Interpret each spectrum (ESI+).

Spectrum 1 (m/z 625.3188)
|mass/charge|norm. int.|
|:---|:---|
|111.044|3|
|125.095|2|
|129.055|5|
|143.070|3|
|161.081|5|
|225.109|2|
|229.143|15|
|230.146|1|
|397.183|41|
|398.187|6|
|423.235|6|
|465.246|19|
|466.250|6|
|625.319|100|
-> Likely formula C30H50O12 ([M+Na]+, ion C30H50NaO12+). It comes off at 19.4 min.
Annotated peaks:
- 625.319 precursor
- 465.246 C23H38NaO8+ (loss of C7H12O4)
- 423.235 C21H36NaO7+
- 397.183 C18H30NaO8+
- 229.143 C12H21O4+
- 225.109 C10H18NaO4+
- 161.081 C7H13O4+
- 143.070 C7H11O3+
- 129.055 C6H9O3+
- 125.095 C8H13O+
- 111.044 C6H7O2+

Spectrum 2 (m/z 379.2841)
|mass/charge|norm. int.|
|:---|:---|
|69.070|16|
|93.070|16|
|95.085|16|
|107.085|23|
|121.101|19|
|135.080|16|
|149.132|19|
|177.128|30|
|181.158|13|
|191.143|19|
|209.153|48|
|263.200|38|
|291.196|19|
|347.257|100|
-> The ion is C23H39O4+. It comes off at 20.1 min.
Annotated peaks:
- 347.257 C22H35O3+ (loss of CH4O)
- 291.196 C18H27O3+ (loss of C5H12O)
- 263.200 C17H27O2+ (loss of C6H12O2)
- 209.153 C13H21O2+ (loss of C10H18O2)
- 191.143 C13H19O+ (loss of C10H20O3)
- 181.158 C12H21O+ (loss of C11H18O3)
- 177.128 C12H17O+
- 149.132 C11H17+
- 135.080 C9H11O+
- 121.101 C9H13+
- 107.085 C8H11+
- 95.085 C7H11+
- 93.070 C7H9+
- 69.070 C5H9+

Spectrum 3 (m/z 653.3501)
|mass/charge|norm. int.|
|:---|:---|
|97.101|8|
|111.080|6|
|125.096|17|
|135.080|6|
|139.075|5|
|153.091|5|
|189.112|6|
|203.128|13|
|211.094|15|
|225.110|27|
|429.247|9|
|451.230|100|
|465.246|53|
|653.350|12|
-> Likely formula C32H54O12 ([M+Na]+, ion C32H54NaO12+). It comes off at 20.2 min.
Annotated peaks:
- 653.350 precursor
- 465.246 C23H38NaO8+ (loss of C9H16O4)
- 451.230 C22H36NaO8+
- 225.110 C10H18NaO4+
- 211.094 C9H16NaO4+
- 203.128 C10H19O4+
- 189.112 C9H17O4+
- 153.091 C9H13O2+
- 139.075 C8H11O2+
- 135.080 C9H11O+
- 125.096 C8H13O+
- 111.080 C7H11O+
- 97.101 C7H13+

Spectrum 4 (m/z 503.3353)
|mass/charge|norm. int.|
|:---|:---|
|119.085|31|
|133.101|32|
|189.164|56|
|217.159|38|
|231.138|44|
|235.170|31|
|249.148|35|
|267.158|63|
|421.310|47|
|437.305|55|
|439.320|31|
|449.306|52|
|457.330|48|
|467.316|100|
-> Likely formula C30H46O6 ([M+H]+, ion C30H47O6+). It comes off at 13.3 min.
Annotated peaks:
- 467.316 C30H43O4+ (loss of 2 H2O)
- 457.330 C29H45O4+ (loss of CH2O2)
- 449.306 C30H41O3+ (loss of 3 H2O)
- 439.320 C29H43O3+ (loss of CH2O2 + H2O)
- 437.305 C29H41O3+ (loss of CH6O3)
- 421.310 C29H41O2+ (loss of CH6O4)
- 267.158 C15H23O4+
- 249.148 C15H21O3+
- 235.170 C15H23O2+
- 231.138 C15H19O2+
- 217.159 C15H21O+
- 189.164 C14H21+
- 133.101 C10H13+
- 119.085 C9H11+

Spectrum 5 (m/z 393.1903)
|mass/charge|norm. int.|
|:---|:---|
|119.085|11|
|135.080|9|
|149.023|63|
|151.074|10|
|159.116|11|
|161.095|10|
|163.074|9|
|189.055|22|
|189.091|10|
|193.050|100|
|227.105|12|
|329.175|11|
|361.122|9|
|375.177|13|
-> The ion is C21H29O7+. It comes off at 10.9 min.
Annotated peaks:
- 329.175 C20H25O4+ (loss of CH2O2 + H2O)
- 193.050 C10H9O4+
- 189.091 C12H13O2+
- 163.074 C10H11O2+
- 161.095 C11H13O+
- 159.116 C12H15+
- 151.074 C9H11O2+
- 149.023 C8H5O3+
- 135.080 C9H11O+
- 119.085 C9H11+

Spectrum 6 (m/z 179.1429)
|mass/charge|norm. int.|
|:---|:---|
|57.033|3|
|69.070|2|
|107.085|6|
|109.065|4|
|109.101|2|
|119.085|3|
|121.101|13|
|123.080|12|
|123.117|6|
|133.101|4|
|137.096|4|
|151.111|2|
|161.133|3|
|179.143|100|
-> Likely formula C12H18O ([M+H]+, ion C12H19O+). It comes off at 17.2 min.
Annotated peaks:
- 179.143 precursor
- 161.133 C12H17+ (loss of H2O)
- 151.111 C10H15O+ (loss of C2H4)
- 137.096 C9H13O+ (loss of C3H6)
- 133.101 C10H13+ (loss of C2H6O)
- 123.117 C9H15+ (loss of C3H4O)
- 123.080 C8H11O+ (loss of C4H8)
- 121.101 C9H13+ (loss of C3H6O)
- 119.085 C9H11+ (loss of C3H8O)
- 109.101 C8H13+ (loss of C4H6O)
- 109.065 C7H9O+ (loss of C5H10)
- 107.085 C8H11+ (loss of C4H8O)
- 69.070 C5H9+ (loss of C7H10O)
- 57.033 C3H5O+ (loss of C9H14)

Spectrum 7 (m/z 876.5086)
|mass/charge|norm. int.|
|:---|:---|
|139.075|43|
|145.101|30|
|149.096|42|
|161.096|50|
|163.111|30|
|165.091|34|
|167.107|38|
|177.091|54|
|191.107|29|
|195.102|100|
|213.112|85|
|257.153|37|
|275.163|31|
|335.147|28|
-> C47H70O14, [M+NH4]+: pectenotoxin 2 or an isomer (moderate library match). CC1=CC(C)CC2(C)CCC(O2)C23CCC(C)(CC(O2)C2OC(C)(CC2=O)C(O)C2CCC4(CCCC(O4)C(C)C(=O)OC4CC(C5(O)OCCC(C)C5O)OC4C=C1)O2)O3. It comes off at 18.7 min.
Annotated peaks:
- 257.153 C17H21O2+
- 213.112 C11H17O4+
- 195.102 C11H15O3+
- 191.107 C12H15O2+
- 177.091 C11H13O2+
- 167.107 C10H15O2+
- 165.091 C10H13O2+
- 163.111 C11H15O+
- 161.096 C11H13O+
- 149.096 C10H13O+
- 139.075 C8H11O2+

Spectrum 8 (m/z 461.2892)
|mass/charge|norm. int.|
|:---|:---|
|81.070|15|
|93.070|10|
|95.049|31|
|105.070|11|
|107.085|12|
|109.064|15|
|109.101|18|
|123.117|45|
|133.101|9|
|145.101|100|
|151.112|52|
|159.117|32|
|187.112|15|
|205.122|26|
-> The ion is C27H41O6+. It comes off at 18.4 min.
Annotated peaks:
- 205.122 C13H17O2+
- 187.112 C13H15O+
- 159.117 C12H15+
- 151.112 C10H15O+
- 145.101 C11H13+
- 133.101 C10H13+
- 123.117 C9H15+
- 109.101 C8H13+
- 109.064 C7H9O+
- 107.085 C8H11+
- 105.070 C8H9+
- 95.049 C6H7O+
- 93.070 C7H9+
- 81.070 C6H9+

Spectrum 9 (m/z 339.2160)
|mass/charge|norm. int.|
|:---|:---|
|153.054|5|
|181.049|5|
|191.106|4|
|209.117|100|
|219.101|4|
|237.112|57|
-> Likely formula C19H30O5 ([M+H]+, ion C19H31O5+). It comes off at 18.6 min.
Annotated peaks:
- 237.112 C13H17O4+ (loss of C6H14O)
- 209.117 C12H17O3+ (loss of C7H14O2)
- 181.049 C9H9O4+ (loss of C10H22O)
- 153.054 C8H9O3+ (loss of C11H22O2)

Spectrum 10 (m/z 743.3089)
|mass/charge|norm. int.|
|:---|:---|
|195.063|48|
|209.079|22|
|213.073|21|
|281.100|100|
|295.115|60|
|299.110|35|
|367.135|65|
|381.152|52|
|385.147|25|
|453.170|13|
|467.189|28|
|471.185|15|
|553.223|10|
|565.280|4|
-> Likely formula C33H52O17 ([M+Na]+, ion C33H52NaO17+). Likely class: Carboxylic acids and derivatives. It comes off at 17.8 min.
Annotated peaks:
- 467.189 C21H32NaO10+
- 385.147 C16H26NaO9+
- 381.152 C17H26NaO8+
- 367.135 C16H24NaO8+
- 299.110 C12H20NaO7+
- 295.115 C13H20NaO6+
- 281.100 C12H18NaO6+
- 213.073 C8H14NaO5+
- 209.079 C9H14NaO4+
- 195.063 C8H12NaO4+
Structure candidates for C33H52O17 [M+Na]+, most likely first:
- COC(=O)CC(C)OC(=O)CC(C)OC(=O)CC(C)OC(=O)CC(C)OC(=O)CC(C)OC(=O)CC(C)OC(=O)CC(C)OC(=O)CC(C)O (in silico): 0.16
- none of these: 0.84

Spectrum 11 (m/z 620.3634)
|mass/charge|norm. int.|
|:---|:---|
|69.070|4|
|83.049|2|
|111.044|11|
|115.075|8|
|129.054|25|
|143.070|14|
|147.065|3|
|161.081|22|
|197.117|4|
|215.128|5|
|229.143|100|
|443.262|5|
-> Likely formula C30H50O12 ([M+NH4]+, ion C30H54NO12+). It comes off at 19.4 min.
Annotated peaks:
- 229.143 C12H21O4+
- 215.128 C11H19O4+
- 197.117 C11H17O3+
- 161.081 C7H13O4+
- 143.070 C7H11O3+
- 129.054 C6H9O3+
- 115.075 C6H11O2+
- 111.044 C6H7O2+

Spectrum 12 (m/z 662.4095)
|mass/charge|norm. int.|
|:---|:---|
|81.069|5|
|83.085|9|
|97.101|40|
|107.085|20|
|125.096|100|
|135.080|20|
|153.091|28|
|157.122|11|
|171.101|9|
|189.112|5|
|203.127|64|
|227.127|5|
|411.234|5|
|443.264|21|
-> Likely formula C33H56O12 ([M+NH4]+, ion C33H60NO12+). It comes off at 20.4 min.
Annotated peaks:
- 443.264 C23H39O8+
- 227.127 C12H19O4+
- 203.127 C10H19O4+
- 189.112 C9H17O4+
- 171.101 C9H15O3+
- 157.122 C9H17O2+
- 153.091 C9H13O2+
- 135.080 C9H11O+
- 125.096 C8H13O+
- 107.085 C8H11+
- 97.101 C7H13+
- 83.085 C6H11+
- 81.069 C6H9+
Structure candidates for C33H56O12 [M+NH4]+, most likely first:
- COC(=O)CCCCCCCC(=O)OCC(COC(=O)CCCCCCCC(=O)OC)OC(=O)CCCCCCCC(=O)OC (in silico): 0.17
- none of these: 0.83

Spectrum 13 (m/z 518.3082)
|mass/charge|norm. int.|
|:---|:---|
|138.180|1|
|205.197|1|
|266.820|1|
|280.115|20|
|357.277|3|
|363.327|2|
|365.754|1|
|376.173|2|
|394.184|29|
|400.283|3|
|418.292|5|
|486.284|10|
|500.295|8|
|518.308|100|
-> Likely formula C27H45NO7 ([M+Na]+, ion C27H45NNaO7+). It comes off at 20.0 min.
Annotated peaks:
- 518.308 precursor
- 418.292 C23H41NNaO4+ (loss of C4H4O3)
- 400.283 C23H39NNaO3+ (loss of C4H6O4)
- 394.184 C18H29NNaO7+ (loss of C9H16)
- 376.173 C18H27NNaO6+ (loss of C9H18O)
- 357.277 C24H37O2+ (loss of C3H8NNaO5)
- 280.115 C12H19NNaO5+

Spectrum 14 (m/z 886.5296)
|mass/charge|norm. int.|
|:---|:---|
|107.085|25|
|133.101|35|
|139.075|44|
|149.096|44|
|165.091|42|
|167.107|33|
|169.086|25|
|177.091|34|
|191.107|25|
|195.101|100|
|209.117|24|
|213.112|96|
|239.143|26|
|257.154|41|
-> Likely formula C49H72O13 ([M+NH4]+, ion C49H76NO13+). It comes off at 20.5 min.
Annotated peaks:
- 257.154 C17H21O2+
- 239.143 C17H19O+
- 213.112 C11H17O4+
- 209.117 C12H17O3+
- 195.101 C11H15O3+
- 191.107 C12H15O2+
- 177.091 C11H13O2+
- 169.086 C9H13O3+
- 167.107 C10H15O2+
- 165.091 C10H13O2+
- 149.096 C10H13O+
- 139.075 C8H11O2+
- 133.101 C10H13+
- 107.085 C8H11+

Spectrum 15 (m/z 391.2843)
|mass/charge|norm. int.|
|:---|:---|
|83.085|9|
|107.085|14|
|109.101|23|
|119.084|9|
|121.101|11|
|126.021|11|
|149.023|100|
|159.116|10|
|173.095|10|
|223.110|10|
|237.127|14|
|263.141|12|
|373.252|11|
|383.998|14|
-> The ion is C24H39O4+. It comes off at 20.0 min.
Annotated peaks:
- 173.095 C12H13O+
- 159.116 C12H15+
- 149.023 C8H5O3+
- 121.101 C9H13+
- 109.101 C8H13+
- 107.085 C8H11+
- 83.085 C6H11+

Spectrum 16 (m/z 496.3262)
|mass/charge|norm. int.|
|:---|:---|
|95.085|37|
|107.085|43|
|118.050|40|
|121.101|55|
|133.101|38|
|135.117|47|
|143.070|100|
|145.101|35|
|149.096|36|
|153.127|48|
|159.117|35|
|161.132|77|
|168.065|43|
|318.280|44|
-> The ion is C27H46NO7+. It comes off at 20.0 min.
Annotated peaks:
- 318.280 C21H36NO+ (loss of C6H10O6)
- 168.065 C8H10NO3+
- 161.132 C12H17+
- 159.117 C12H15+
- 153.127 C10H17O+
- 149.096 C10H13O+
- 145.101 C11H13+
- 143.070 C7H11O3+
- 135.117 C10H15+
- 133.101 C10H13+
- 121.101 C9H13+
- 118.050 C4H8NO3+
- 107.085 C8H11+
- 95.085 C7H11+

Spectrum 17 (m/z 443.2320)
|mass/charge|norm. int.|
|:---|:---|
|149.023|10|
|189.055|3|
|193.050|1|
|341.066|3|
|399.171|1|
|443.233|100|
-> The ion is C28H31N2O3+. Likely class: Benzopyrans. It comes off at 13.7 min.
Annotated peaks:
- 443.233 precursor
- 399.171 C25H23N2O3+ (loss of C3H8)
- 189.055 C11H9O3+
- 149.023 C8H5O3+

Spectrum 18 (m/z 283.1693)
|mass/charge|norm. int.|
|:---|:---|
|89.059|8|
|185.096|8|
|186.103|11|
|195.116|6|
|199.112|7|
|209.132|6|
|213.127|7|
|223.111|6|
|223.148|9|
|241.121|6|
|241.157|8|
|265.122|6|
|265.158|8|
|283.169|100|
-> The ion is C19H23O2+. It comes off at 16.4 min.
Annotated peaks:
- 283.169 precursor
- 265.158 C19H21O+ (loss of H2O)
- 223.148 C17H19+ (loss of C2H4O2)
- 223.111 C16H15O+ (loss of C3H8O)
- 213.127 C15H17O+ (loss of C4H6O)
- 209.132 C16H17+ (loss of C3H6O2)
- 199.112 C14H15O+ (loss of C5H8O)
- 195.116 C15H15+ (loss of C4H8O2)
- 186.103 C13H14O+•
- 185.096 C13H13O+ (loss of C6H10O)
Structure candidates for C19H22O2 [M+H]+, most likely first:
- Miltirone, CC(C)C1=Cc2ccc3c(c2C(=O)C1=O)CCCC3(C)C: 0.35
- none of these: 0.65

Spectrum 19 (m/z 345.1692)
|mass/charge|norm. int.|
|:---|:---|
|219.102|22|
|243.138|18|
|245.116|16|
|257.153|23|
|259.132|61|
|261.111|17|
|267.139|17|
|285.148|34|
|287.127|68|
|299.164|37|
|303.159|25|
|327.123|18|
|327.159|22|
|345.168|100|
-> The ion is C20H25O5+. It comes off at 11.1 min.
Annotated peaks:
- 345.168 precursor
- 327.159 C20H23O4+ (loss of H2O)
- 303.159 C18H23O4+ (loss of C2H2O)
- 299.164 C19H23O3+ (loss of CH2O2)
- 287.127 C17H19O4+ (loss of C3H6O)
- 285.148 C18H21O3+ (loss of C2H4O2)
- 261.111 C15H17O4+ (loss of C5H8O)
- 259.132 C16H19O3+ (loss of C4H6O2)
- 257.153 C17H21O2+ (loss of C3H4O3)
- 245.116 C15H17O3+ (loss of C5H8O2)
- 243.138 C16H19O2+ (loss of C4H6O3)
- 219.102 C13H15O3+ (loss of C7H10O2)

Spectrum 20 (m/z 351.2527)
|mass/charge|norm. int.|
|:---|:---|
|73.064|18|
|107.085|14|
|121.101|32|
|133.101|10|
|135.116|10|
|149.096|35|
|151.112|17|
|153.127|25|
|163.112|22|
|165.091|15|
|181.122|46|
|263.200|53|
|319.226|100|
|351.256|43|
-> The ion is C21H35O4+. It comes off at 19.3 min.
Annotated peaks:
- 351.256 precursor
- 319.226 C20H31O3+ (loss of CH4O)
- 263.200 C17H27O2+ (loss of C4H8O2)
- 181.122 C11H17O2+ (loss of C10H18O2)
- 165.091 C10H13O2+ (loss of C11H22O2)
- 163.112 C11H15O+ (loss of C10H20O3)
- 153.127 C10H17O+ (loss of C11H18O3)
- 151.112 C10H15O+
- 149.096 C10H13O+
- 135.116 C10H15+
- 133.101 C10H13+
- 121.101 C9H13+
- 107.085 C8H11+
- 73.064 C4H9O+

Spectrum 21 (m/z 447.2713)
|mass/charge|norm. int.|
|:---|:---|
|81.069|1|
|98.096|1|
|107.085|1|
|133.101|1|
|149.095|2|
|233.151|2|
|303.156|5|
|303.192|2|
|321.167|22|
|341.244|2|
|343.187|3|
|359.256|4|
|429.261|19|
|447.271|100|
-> Likely formula C24H40O6 ([M+Na]+, ion C24H40NaO6+). It comes off at 18.1 min.
Annotated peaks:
- 447.271 precursor
- 429.261 C24H38NaO5+ (loss of H2O)
- 359.256 C21H36NaO3+ (loss of C3H4O3)
- 343.187 C19H28NaO4+ (loss of C5H12O2)
- 321.167 C16H26NaO5+ (loss of C8H14O)
- 303.192 C17H28NaO3+ (loss of C7H12O3)
- 303.156 C16H24NaO4+ (loss of C8H16O2)
- 233.151 C13H22NaO2+
- 149.095 C10H13O+
- 133.101 C10H13+
- 107.085 C8H11+
- 81.069 C6H9+

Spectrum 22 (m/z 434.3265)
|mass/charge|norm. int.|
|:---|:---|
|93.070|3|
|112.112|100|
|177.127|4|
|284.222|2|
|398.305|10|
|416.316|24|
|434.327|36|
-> The ion is C26H44NO4+. It comes off at 17.8 min.
Annotated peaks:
- 434.327 precursor
- 416.316 C26H42NO3+ (loss of H2O)
- 398.305 C26H40NO2+ (loss of 2 H2O)
- 112.112 C7H14N+

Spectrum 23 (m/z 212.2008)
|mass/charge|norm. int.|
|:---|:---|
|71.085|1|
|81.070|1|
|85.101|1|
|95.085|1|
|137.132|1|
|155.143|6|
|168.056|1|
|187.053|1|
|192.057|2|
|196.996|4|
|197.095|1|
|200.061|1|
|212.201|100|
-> The ion is C13H26NO+. It comes off at 11.2 min.
Annotated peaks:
- 212.201 precursor
- 155.143 C10H19O+ (loss of C3H7N)
- 137.132 C10H17+ (loss of C3H9NO)
- 95.085 C7H11+ (loss of C6H15NO)
- 85.101 C6H13+ (loss of C7H13NO)
- 81.070 C6H9+ (loss of C7H17NO)
- 71.085 C5H11+ (loss of C8H15NO)

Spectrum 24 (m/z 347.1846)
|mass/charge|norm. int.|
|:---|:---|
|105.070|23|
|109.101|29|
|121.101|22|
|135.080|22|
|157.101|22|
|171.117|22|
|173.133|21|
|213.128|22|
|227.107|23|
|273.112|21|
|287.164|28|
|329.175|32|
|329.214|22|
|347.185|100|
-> The ion is C20H27O5+. It comes off at 16.3 min.
Annotated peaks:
- 347.185 precursor
- 329.175 C20H25O4+ (loss of H2O)
- 287.164 C18H23O3+ (loss of C2H4O2)
- 273.112 C16H17O4+ (loss of C4H10O)
- 227.107 C15H15O2+ (loss of C5H12O3)
- 213.128 C15H17O+ (loss of C5H10O4)
- 173.133 C13H17+ (loss of C7H10O5)
- 171.117 C13H15+ (loss of C7H12O5)
- 157.101 C12H13+ (loss of C8H14O5)
- 135.080 C9H11O+
- 121.101 C9H13+
- 109.101 C8H13+
- 105.070 C8H9+

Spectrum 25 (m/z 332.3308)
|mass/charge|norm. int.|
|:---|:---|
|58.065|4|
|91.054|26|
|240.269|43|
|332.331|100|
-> The ion is C23H42N+. Likely class: Benzene and substituted derivatives. It comes off at 17.5 min.
Annotated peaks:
- 332.331 precursor
- 240.269 C16H34N+ (loss of C7H8)
- 91.054 C7H7+
- 58.065 C3H8N+

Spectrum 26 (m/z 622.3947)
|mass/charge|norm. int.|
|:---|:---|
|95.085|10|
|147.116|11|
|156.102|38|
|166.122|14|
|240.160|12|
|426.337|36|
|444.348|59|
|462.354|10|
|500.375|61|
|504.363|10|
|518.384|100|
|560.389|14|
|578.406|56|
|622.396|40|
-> The ion is C34H56NO9+. It comes off at 17.6 min.
Annotated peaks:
- 622.396 precursor
- 578.406 C33H56NO7+ (loss of CO2)
- 518.384 C31H52NO5+ (loss of C3H4O4)
- 444.348 C28H46NO3+ (loss of C6H10O6)
- 426.337 C28H44NO2+ (loss of C6H12O7)
- 240.160 C13H22NO3+
- 166.122 C10H16NO+
- 156.102 C8H14NO2+
- 147.116 C11H15+
- 95.085 C7H11+

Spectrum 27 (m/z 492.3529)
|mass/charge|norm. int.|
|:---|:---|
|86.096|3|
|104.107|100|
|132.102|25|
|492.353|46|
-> Tentative composition C25H50NO8+. It comes off at 15.4 min.
Annotated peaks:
- 492.353 precursor
- 132.102 C6H14NO2+
- 104.107 C5H14NO+

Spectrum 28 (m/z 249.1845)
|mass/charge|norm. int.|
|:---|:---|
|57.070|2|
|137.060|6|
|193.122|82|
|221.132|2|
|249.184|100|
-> The ion is C16H25O2+. It comes off at 18.5 min.
Annotated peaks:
- 249.184 precursor
- 193.122 C12H17O2+ (loss of C4H8)
- 137.060 C8H9O2+ (loss of C8H16)

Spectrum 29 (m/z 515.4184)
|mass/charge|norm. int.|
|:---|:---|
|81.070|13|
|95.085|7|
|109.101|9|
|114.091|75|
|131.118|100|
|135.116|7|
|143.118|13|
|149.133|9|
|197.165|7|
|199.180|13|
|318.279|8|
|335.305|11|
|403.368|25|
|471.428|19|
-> Likely formula C32H54N2O3 ([M+H]+, ion C32H55N2O3+). Likely class: Prenol lipids. It comes off at 16.3 min.
Annotated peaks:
- 403.368 C26H47N2O+ (loss of C6H8O2)
- 335.305 C21H39N2O+ (loss of C11H16O2)
- 318.279 C21H36NO+ (loss of C11H19NO2)
- 199.180 C11H23N2O+
- 197.165 C11H21N2O+
- 149.133 C11H17+
- 143.118 C7H15N2O+
- 135.116 C10H15+
- 131.118 C6H15N2O+
- 114.091 C6H12NO+
- 109.101 C8H13+
- 95.085 C7H11+
- 81.070 C6H9+

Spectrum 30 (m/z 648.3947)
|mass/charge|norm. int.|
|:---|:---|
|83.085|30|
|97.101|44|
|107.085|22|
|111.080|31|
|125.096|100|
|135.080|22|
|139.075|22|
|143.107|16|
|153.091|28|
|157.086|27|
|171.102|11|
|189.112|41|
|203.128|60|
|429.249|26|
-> Likely formula C32H54O12 ([M+NH4]+, ion C32H58NO12+). It comes off at 20.2 min.
Annotated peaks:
- 203.128 C10H19O4+
- 189.112 C9H17O4+
- 171.102 C9H15O3+
- 157.086 C8H13O3+
- 153.091 C9H13O2+
- 143.107 C8H15O2+
- 139.075 C8H11O2+
- 135.080 C9H11O+
- 125.096 C8H13O+
- 111.080 C7H11O+
- 107.085 C8H11+
- 97.101 C7H13+
- 83.085 C6H11+

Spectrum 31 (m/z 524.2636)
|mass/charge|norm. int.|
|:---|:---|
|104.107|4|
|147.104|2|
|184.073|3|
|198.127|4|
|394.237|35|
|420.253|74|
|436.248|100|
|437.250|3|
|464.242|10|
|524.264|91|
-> Tentative composition C30H38NO7+. It comes off at 11.0 min.
Annotated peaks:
- 524.264 precursor
- 464.242 C28H34NO5+ (loss of C2H4O2)
- 436.248 C27H34NO4+ (loss of C3H4O3)
- 420.253 C27H34NO3+ (loss of C3H4O4)
- 394.237 C25H32NO3+ (loss of C5H6O4)

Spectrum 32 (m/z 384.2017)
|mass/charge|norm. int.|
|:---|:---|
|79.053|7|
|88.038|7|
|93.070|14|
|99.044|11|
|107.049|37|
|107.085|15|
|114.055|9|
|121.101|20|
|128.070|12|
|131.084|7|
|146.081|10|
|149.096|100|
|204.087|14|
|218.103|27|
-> The ion is C19H30NO7+. It comes off at 15.3 min.
Annotated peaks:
- 218.103 C9H16NO5+ (loss of C10H14O2)
- 204.087 C8H14NO5+ (loss of C11H16O2)
- 149.096 C10H13O+
- 146.081 C6H12NO3+
- 128.070 C6H10NO2+
- 121.101 C9H13+
- 114.055 C5H8NO2+
- 107.085 C8H11+
- 107.049 C7H7O+
- 99.044 C5H7O2+
- 93.070 C7H9+
- 88.038 C3H6NO2+
- 79.053 C6H7+

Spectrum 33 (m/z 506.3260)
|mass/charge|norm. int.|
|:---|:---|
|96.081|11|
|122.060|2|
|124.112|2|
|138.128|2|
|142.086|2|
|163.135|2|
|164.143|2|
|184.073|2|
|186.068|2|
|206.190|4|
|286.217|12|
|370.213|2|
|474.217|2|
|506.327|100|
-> The ion is best explained as C32H44NO4+. It comes off at 10.7 min.
Annotated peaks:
- 506.327 precursor
- 370.213 C23H30O4+•
- 286.217 C19H28NO+
- 206.190 C14H24N+
- 186.068 C12H10O2+•
- 184.073 C9H12O4+•
- 164.143 C11H18N+
- 163.135 C11H17N+•
- 142.086 C7H12NO2+
- 138.128 C9H16N+
- 124.112 C8H14N+
- 122.060 C7H8NO+
- 96.081 C6H10N+

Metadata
Source given for the study: environmental samples
MS platform: Q Exactive
Preparation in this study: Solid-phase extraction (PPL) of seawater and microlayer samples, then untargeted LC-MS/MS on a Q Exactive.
Extract: solid-phase extraction (PPL)
Setting: seaspray mesocosm
Material: dissolved organic matter
Data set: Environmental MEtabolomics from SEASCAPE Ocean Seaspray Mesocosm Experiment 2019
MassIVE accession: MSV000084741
